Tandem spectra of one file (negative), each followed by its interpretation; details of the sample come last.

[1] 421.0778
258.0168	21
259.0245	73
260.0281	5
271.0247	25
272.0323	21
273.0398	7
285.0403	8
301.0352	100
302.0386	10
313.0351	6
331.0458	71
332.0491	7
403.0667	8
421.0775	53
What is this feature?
C19H18O11, seen as [M-H]-. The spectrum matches Mangiferin, O=c1c2cc(O)c(O)cc2oc2cc(O)c(C3OC(CO)C(O)C(O)C3O)c(O)c12 (MSI level 2). The isomer Isomangiferin (O=c1c2cc(O)c(O)cc2oc2c(C3OC(CO)C(O)C(O)C3O)c(O)cc(O)c12) fits about as well. Compound class: Organoheterocyclic compounds / Benzopyrans. Energy setting: 27.5.
Annotated peaks: 259.0245 C13H7O6- | 272.0323 C14H8O6-• | 285.0403 C15H9O6- | 301.0352 C15H9O7- | 313.0351 C16H9O7- | 331.0458 C16H11O8- | 403.0667 C19H15O10- | 421.0775 precursor

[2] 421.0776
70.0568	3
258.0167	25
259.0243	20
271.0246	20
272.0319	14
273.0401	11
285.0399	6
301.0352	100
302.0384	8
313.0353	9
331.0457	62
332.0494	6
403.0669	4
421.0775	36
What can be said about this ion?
Putatively Mangiferin (C19H18O11, [M-H]-): O=c1c2cc(O)c(O)cc2oc2cc(O)c(C3OC(CO)C(O)C(O)C3O)c(O)c12 Alternative with the same formula: Isomangiferin (O=c1c2cc(O)c(O)cc2oc2c(C3OC(CO)C(O)C(O)C3O)c(O)cc(O)c12). Compound class: Organoheterocyclic compounds / Benzopyrans. Energy setting: 27.5.
Annotated peaks: 259.0243 C13H7O6- | 273.0401 C14H9O6- | 301.0352 C15H9O7- | 313.0353 C16H9O7- | 331.0457 C16H11O8- | 403.0669 C19H15O10- | 421.0775 precursor

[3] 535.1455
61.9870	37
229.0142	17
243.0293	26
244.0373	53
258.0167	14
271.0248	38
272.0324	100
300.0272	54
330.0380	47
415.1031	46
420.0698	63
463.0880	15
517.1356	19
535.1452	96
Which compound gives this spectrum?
Ion formula C25H27O13-; adduct and structure open. Likely class: Benzopyrans. Energy setting: 27.5.
Annotated peaks: 243.0293 C13H7O5- | 244.0373 C13H8O5-• | 272.0324 C14H8O6-• | 300.0272 C15H8O7-• | 330.0380 C16H10O8-• | 415.1031 C21H19O9- | 420.0698 C19H16O11-• | 463.0880 C21H19O12- | 517.1356 C25H25O12- | 535.1452 precursor

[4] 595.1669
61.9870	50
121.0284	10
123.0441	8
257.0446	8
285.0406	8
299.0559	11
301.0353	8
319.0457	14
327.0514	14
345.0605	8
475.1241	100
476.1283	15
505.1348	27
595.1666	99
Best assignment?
Ion formula C27H31O15-; adduct and structure open. Energy setting: 27.5.
Annotated peaks: 285.0406 C15H9O6- | 299.0559 C16H11O6- | 301.0353 C15H9O7- | 319.0457 C15H11O8- | 327.0514 C17H11O7- | 475.1241 C23H23O11- | 505.1348 C24H25O12- | 595.1666 precursor

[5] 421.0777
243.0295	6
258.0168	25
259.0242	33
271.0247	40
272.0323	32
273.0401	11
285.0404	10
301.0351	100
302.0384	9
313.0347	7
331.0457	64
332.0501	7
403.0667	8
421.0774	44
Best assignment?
Neutral formula C19H18O11 ([M-H]-); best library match Mangiferin, SMILES O=c1c2cc(O)c(O)cc2oc2cc(O)c(C3OC(CO)C(O)C(O)C3O)c(O)c12. The spectrum does not separate it from Isomangiferin (O=c1c2cc(O)c(O)cc2oc2c(C3OC(CO)C(O)C(O)C3O)c(O)cc(O)c12). Class: Benzopyrans. Energy setting: 27.5.
Annotated peaks: 243.0295 C13H7O5- | 259.0242 C13H7O6- | 272.0323 C14H8O6-• | 273.0401 C14H9O6- | 285.0404 C15H9O6- | 301.0351 C15H9O7- | 331.0457 C16H11O8- | 403.0667 C19H15O10- | 421.0774 precursor

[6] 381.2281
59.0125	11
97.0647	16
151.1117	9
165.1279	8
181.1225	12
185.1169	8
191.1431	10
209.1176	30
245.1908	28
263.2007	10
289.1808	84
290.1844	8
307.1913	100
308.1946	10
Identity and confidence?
Ion formula C21H33O6-; adduct and structure open. Likely class: Fatty Acyls. Energy setting: 27.5.
Annotated peaks: 165.1279 C11H17O- | 209.1176 C12H17O3- | 245.1908 C17H25O- | 289.1808 C18H25O3- | 307.1913 C18H27O4-

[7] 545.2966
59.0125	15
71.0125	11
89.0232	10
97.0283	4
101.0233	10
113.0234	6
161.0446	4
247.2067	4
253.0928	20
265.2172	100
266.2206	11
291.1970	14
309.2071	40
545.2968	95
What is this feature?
C27H45O11-; most likely C27H46O11 as [M-H]-. No structure assigned. Energy setting: 27.5.
Annotated peaks: 253.0928 C9H17O8- | 265.2172 C17H29O2- | 291.1970 C18H27O3- | 309.2071 C18H29O4- | 545.2968 precursor

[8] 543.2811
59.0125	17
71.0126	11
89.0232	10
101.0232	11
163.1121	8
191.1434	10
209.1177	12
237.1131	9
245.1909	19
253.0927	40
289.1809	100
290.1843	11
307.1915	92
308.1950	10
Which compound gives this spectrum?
Ion formula C27H43O11-; adduct and structure open. Energy setting: 27.5.
Annotated peaks: 163.1121 C11H15O- | 191.1434 C13H19O- | 209.1177 C12H17O3- | 237.1131 C13H17O4- | 245.1909 C17H25O- | 253.0927 C9H17O8- | 289.1809 C18H25O3- | 307.1915 C18H27O4-

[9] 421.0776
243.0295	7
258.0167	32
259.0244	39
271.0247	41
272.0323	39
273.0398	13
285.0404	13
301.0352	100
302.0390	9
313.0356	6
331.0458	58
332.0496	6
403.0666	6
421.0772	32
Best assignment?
Level 2: Mangiferin | C19H18O11 | [M-H]- | O=c1c2cc(O)c(O)cc2oc2cc(O)c(C3OC(CO)C(O)C(O)C3O)c(O)c12. Energy setting: 27.5.
Annotated peaks: 243.0295 C13H7O5- | 259.0244 C13H7O6- (*c1c(O)cc2oc3cc(O)c(O)cc3c(=O)c2c1O) | 272.0323 C14H8O6-• | 285.0404 C15H9O6- | 301.0352 C15H9O7- | 313.0356 C16H9O7- | 331.0458 C16H11O8- | 403.0666 C19H15O10- | 421.0772 precursor

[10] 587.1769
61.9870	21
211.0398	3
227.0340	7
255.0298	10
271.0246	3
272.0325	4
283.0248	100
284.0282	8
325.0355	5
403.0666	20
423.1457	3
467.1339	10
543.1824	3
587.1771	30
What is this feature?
Ion formula C29H31O13-; adduct and structure open. Energy setting: 27.5.
Annotated peaks: 325.0355 C17H9O7- | 403.0666 C19H15O10- | 467.1339 C25H23O9- | 587.1771 precursor

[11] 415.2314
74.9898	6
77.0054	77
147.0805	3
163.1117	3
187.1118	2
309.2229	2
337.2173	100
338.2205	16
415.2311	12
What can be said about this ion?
No annotation. Energy setting: 27.5.

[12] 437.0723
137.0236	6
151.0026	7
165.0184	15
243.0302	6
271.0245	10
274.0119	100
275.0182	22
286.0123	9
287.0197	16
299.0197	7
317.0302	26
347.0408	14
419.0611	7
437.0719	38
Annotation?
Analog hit: Isomangiferin | O=c1c2cc(O)c(O)cc2oc2c(C3OC(CO)C(O)C(O)C3O)c(O)cc(O)c12 | [M-H]- | delta +15.9949 | +O. Formula C19H18O12, [M-H]-. The link is tentative. Energy setting: 27.5.
Annotated peaks: 243.0302 C13H7O5- | 317.0302 C15H9O8- | 347.0408 C16H11O9- | 437.0719 precursor

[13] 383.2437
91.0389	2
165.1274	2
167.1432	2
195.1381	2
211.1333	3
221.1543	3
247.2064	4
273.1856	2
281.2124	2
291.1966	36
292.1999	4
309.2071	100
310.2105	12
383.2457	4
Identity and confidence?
Ion formula C21H35O6-; adduct and structure open. Likely class: Fatty Acyls. Energy setting: 27.5.
Annotated peaks: 291.1966 C18H27O3- | 309.2071 C18H29O4- | 383.2457 precursor

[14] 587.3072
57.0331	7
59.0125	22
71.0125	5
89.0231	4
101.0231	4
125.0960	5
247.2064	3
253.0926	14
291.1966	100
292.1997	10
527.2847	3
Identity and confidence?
Ion formula C29H47O12-; adduct and structure open. Likely class: Fatty Acyls. Energy setting: 27.5.
Annotated peaks: 253.0926 C9H17O8- | 291.1966 C18H27O3-
Candidates for C27H44O10 [M+CH3COO]-, with the chance of each: CCC=CCC1C(=O)C=CC1CCCCCCCC(=O)OCC(O)COC1OC(CO)C(O)C(O)C1O, p=0.14 | other, p=0.86

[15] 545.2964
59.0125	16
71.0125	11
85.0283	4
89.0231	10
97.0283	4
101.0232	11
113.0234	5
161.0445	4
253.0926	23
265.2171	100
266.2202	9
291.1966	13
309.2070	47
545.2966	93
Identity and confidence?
C27H45O11-; most likely C27H46O11 as [M-H]-. No structure assigned. Energy setting: 27.5.
Annotated peaks: 253.0926 C9H17O8- | 265.2171 C17H29O2- | 291.1966 C18H27O3- | 309.2070 C18H29O4- | 545.2966 precursor

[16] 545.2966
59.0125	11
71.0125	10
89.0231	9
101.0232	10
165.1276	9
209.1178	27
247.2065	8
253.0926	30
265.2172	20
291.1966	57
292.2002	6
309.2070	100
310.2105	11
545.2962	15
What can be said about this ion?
Ion formula C27H45O11-; adduct and structure open. Energy setting: 27.5.
Annotated peaks: 209.1178 C12H17O3- | 247.2065 C17H27O- | 253.0926 C9H17O8- | 265.2172 C17H29O2- | 291.1966 C18H27O3- | 309.2070 C18H29O4- | 545.2962 precursor

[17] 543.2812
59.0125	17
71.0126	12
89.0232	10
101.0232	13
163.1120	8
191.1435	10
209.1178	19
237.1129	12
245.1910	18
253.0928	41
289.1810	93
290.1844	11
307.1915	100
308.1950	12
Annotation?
Ion formula C27H43O11-; adduct and structure open. Energy setting: 27.5.
Annotated peaks: 191.1435 C13H19O- | 209.1178 C12H17O3- | 237.1129 C13H17O4- | 245.1910 C17H25O- | 253.0928 C9H17O8- | 289.1810 C18H25O3- | 307.1915 C18H27O4-

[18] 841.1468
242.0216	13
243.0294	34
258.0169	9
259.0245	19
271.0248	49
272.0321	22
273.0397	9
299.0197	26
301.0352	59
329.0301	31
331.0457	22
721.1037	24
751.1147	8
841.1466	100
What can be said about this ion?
C38H33O22-; most likely C38H34O22 as [M-H]-. No structure assigned. Likely class: Benzopyrans. Energy setting: 27.5.
Annotated peaks: 243.0294 C13H7O5- | 259.0245 C13H7O6- | 272.0321 C14H8O6-• | 301.0352 C15H9O7- | 329.0301 C16H9O8- | 331.0457 C16H11O8- | 721.1037 C34H25O18- | 751.1147 C35H27O19- | 841.1466 precursor

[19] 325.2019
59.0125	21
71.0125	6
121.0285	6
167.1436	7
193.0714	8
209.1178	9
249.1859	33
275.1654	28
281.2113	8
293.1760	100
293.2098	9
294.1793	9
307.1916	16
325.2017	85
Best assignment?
C18H29O5-; most likely C18H30O5 as [M-H]-. No structure assigned. Energy setting: 27.5.
Annotated peaks: 167.1436 C11H19O- | 209.1178 C12H17O3- | 249.1859 C16H25O2- | 275.1654 C17H23O3- | 293.1760 C17H25O4- | 307.1916 C18H27O4- | 325.2017 precursor
Candidates for C18H30O5 [M-H]-, with the chance of each: 11-(2-methoxy-3,4-dimethyl-5-oxofuran-2-yl)undecanoic acid, COC1(CCCCCCCCCCC(=O)O)OC(=O)C(C)=C1C, p=0.18 | COC(=O)CCCCCCCCCCC1(O)OC(=O)C(C)=C1C, p=0.05 | CCC=C(C)C=CCCCC1(OC)CC(C)C(CC(=O)O)OO1, p=0.03 | other, p=0.74

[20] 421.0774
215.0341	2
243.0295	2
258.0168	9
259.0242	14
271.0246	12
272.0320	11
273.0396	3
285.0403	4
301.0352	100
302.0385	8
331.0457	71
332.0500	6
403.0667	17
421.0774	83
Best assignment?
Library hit: Mangiferin; C19H18O11; [M-H]-; O=c1c2cc(O)c(O)cc2oc2cc(O)c(C3OC(CO)C(O)C(O)C3O)c(O)c12. Ambiguous: Isomangiferin (O=c1c2cc(O)c(O)cc2oc2c(C3OC(CO)C(O)C(O)C3O)c(O)cc(O)c12) fits too. (Benzopyrans). Energy setting: 27.5.
Annotated peaks: 243.0295 C13H7O5- | 259.0242 C13H7O6- | 272.0320 C14H8O6-• | 285.0403 C15H9O6- | 301.0352 C15H9O7- | 331.0457 C16H11O8- | 403.0667 C19H15O10- | 421.0774 precursor

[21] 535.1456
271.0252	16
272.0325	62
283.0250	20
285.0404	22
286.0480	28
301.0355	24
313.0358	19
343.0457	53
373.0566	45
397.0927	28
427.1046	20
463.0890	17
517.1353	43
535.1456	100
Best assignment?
C25H27O13-; most likely C25H28O13 as [M-H]-. No structure assigned. Energy setting: 27.5.
Annotated peaks: 272.0325 C14H8O6-• | 285.0404 C15H9O6- | 286.0480 C15H10O6-• | 301.0355 C15H9O7- | 313.0358 C16H9O7- | 343.0457 C17H11O8- | 373.0566 C18H13O9- | 397.0927 C21H17O8- | 427.1046 C22H19O9- | 463.0890 C21H19O12- | 517.1353 C25H25O12- | 535.1456 precursor

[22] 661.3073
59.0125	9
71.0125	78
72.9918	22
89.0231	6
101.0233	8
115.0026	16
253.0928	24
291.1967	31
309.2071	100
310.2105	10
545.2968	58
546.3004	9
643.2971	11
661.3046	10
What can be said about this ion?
C31H49O15-; most likely C31H50O15 as [M-H]-. No structure assigned. Energy setting: 27.5.
Annotated peaks: 253.0928 C9H17O8- | 291.1967 C18H27O3- | 309.2071 C18H29O4- | 545.2968 C27H45O11- | 643.2971 C31H47O14- | 661.3046 precursor

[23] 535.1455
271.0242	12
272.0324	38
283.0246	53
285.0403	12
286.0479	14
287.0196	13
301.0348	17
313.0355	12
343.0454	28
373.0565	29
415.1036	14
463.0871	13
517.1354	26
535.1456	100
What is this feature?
C25H27O13-; most likely C25H28O13 as [M-H]-. No structure assigned. Energy setting: 27.5.
Annotated peaks: 272.0324 C14H8O6-• | 285.0403 C15H9O6- | 286.0479 C15H10O6-• | 301.0348 C15H9O7- | 313.0355 C16H9O7- | 343.0454 C17H11O8- | 373.0565 C18H13O9- | 415.1036 C21H19O9- | 517.1354 C25H25O12- | 535.1456 precursor

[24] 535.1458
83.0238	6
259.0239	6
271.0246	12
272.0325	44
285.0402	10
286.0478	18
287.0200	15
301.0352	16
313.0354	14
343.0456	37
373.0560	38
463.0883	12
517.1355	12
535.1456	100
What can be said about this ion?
C25H27O13-; most likely C25H28O13 as [M-H]-. No structure assigned. Energy setting: 27.5.
Annotated peaks: 272.0325 C14H8O6-• | 285.0402 C15H9O6- | 286.0478 C15H10O6-• | 301.0352 C15H9O7- | 313.0354 C16H9O7- | 343.0456 C17H11O8- | 373.0560 C18H13O9- | 463.0883 C21H19O12- | 517.1355 C25H25O12- | 535.1456 precursor

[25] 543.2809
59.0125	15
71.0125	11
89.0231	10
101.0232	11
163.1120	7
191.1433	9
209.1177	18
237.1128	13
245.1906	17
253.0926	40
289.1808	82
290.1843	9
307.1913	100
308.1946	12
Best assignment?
Ion formula C27H43O11-; adduct and structure open. Energy setting: 27.5.
Annotated peaks: 209.1177 C12H17O3- | 237.1128 C13H17O4- | 245.1906 C17H25O- | 253.0926 C9H17O8- | 289.1808 C18H25O3- | 307.1913 C18H27O4-

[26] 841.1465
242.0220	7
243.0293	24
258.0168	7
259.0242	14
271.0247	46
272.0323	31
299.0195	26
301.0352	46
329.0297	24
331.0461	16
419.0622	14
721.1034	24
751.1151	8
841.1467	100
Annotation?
C38H33O22-; most likely C38H34O22 as [M-H]-. No structure assigned. Likely class: Benzopyrans. Energy setting: 27.5.
Annotated peaks: 243.0293 C13H7O5- | 259.0242 C13H7O6- | 272.0323 C14H8O6-• | 301.0352 C15H9O7- | 329.0297 C16H9O8- | 331.0461 C16H11O8- | 419.0622 C19H15O11- | 721.1034 C34H25O18- | 751.1151 C35H27O19- | 841.1467 precursor

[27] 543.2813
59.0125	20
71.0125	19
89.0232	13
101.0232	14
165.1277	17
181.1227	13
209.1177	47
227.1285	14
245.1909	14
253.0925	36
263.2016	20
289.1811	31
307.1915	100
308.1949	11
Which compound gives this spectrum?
Ion formula C27H43O11-; adduct and structure open. Energy setting: 27.5.
Annotated peaks: 165.1277 C11H17O- | 181.1227 C11H17O2- | 209.1177 C12H17O3- | 227.1285 C12H19O4- | 245.1909 C17H25O- | 253.0925 C9H17O8- | 263.2016 C17H27O2- | 289.1811 C18H25O3- | 307.1915 C18H27O4-

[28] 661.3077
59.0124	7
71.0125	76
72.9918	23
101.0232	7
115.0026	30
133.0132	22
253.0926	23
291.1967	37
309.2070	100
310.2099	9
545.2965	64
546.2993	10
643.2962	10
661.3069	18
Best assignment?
C31H49O15-; most likely C31H50O15 as [M-H]-. No structure assigned. Energy setting: 27.5.
Annotated peaks: 253.0926 C9H17O8- | 291.1967 C18H27O3- | 309.2070 C18H29O4- | 545.2965 C27H45O11- | 643.2962 C31H47O14- | 661.3069 precursor

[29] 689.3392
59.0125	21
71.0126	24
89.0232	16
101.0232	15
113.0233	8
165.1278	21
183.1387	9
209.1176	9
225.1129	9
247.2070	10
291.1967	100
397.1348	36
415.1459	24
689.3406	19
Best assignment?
Ion formula C33H53O15-; adduct and structure open. Energy setting: 27.5.
Annotated peaks: 165.1278 C11H17O- | 183.1387 C11H19O2- | 225.1129 C12H17O4- | 247.2070 C17H27O- | 291.1967 C18H27O3- | 397.1348 C15H25O12- | 415.1459 C15H27O13- | 689.3406 precursor

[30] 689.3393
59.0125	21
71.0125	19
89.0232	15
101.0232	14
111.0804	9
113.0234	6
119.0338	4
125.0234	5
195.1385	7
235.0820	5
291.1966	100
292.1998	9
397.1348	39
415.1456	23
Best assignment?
Ion formula C33H53O15-; adduct and structure open. Energy setting: 27.5.
Annotated peaks: 195.1385 C12H19O2- | 235.0820 C9H15O7- | 291.1966 C18H27O3- | 397.1348 C15H25O12- | 415.1456 C15H27O13-

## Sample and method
Organism listed for the study: Bombax ceiba
Mass spectrometer: Q Exactive
Study: Reference metabolome of Bombax ceiba, several tissues, redundant spectra removed
